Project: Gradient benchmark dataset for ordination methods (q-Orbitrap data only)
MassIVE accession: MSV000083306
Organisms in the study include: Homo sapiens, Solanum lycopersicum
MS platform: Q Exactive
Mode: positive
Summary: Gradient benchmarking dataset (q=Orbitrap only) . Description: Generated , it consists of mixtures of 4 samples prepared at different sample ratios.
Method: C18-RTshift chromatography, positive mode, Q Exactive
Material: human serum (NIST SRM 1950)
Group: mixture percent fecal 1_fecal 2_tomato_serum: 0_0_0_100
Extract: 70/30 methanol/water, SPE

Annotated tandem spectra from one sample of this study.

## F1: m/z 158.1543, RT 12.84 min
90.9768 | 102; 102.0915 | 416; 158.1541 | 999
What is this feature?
C9H20NO+; most likely C9H19NO as [M+H]+. No structure assigned.
Fragment ions: 102.0915 = C5H12NO+ (loss of C4H8) | 158.1541 = precursor

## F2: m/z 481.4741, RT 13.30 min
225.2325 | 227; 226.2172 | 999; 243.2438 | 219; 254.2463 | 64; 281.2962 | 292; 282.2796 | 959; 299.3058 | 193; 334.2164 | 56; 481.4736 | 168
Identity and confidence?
C30H61N2O2+; most likely C30H60N2O2 as [M+H]+. No structure assigned.
Fragment ions: 225.2325 = C14H29N2+ | 226.2172 = C14H28NO+ | 243.2438 = C14H31N2O+ | 281.2962 = C18H37N2+ | 282.2796 = C18H36NO+ (loss of C12H25NO) | 299.3058 = C18H39N2O+ (loss of C12H22O) | 481.4736 = precursor
Chance of each structure for C30H60N2O2 [M+H]+: CCCCCCCCCCCCCCCC(=O)NCCNC(=O)CCCCCCCCCCC (in silico): 18% | other: 82%

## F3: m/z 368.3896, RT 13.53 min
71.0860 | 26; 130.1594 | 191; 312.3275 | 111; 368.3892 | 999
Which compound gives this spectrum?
C24H50NO+; most likely C24H49NO as [M+H]+. No structure assigned. Class: Fatty Acyls.
Fragment ions: 71.0860 = C5H11+ | 130.1594 = C8H20N+ | 312.3275 = C20H42NO+ (loss of C4H8) | 368.3892 = precursor
Chance of each structure for C24H49NO [M+H]+: N,N-dibutylhexadecanamide, CCCCCCCCCCCCCCCC(=O)N(CCCC)CCCC: 50% | other: 50%

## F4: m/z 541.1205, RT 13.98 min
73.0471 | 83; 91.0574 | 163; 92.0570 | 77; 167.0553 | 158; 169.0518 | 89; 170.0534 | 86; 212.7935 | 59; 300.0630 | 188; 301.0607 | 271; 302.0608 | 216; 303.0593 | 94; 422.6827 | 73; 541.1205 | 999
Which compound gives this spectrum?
Unknown.

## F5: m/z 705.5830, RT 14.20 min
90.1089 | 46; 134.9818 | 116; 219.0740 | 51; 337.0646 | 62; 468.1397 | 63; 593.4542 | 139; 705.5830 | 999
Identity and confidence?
No confident match or formula.

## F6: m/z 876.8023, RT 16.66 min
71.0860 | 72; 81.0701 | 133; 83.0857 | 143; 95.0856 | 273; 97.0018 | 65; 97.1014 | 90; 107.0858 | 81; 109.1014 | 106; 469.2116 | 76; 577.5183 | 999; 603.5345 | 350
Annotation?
Level 3: TG 52:2 | C55H102O6 | [M+NH4]+. Only the total of carbons and double bonds is known.
Fragment ions: 71.0860 = C5H11+ | 81.0701 = C6H9+ | 83.0857 = C6H11+ | 95.0856 = C7H11+ | 97.1014 = C7H13+ | 107.0858 = C8H11+ | 109.1014 = C8H13+ | 577.5183 = C37H69O4+ | 603.5345 = C39H71O4+
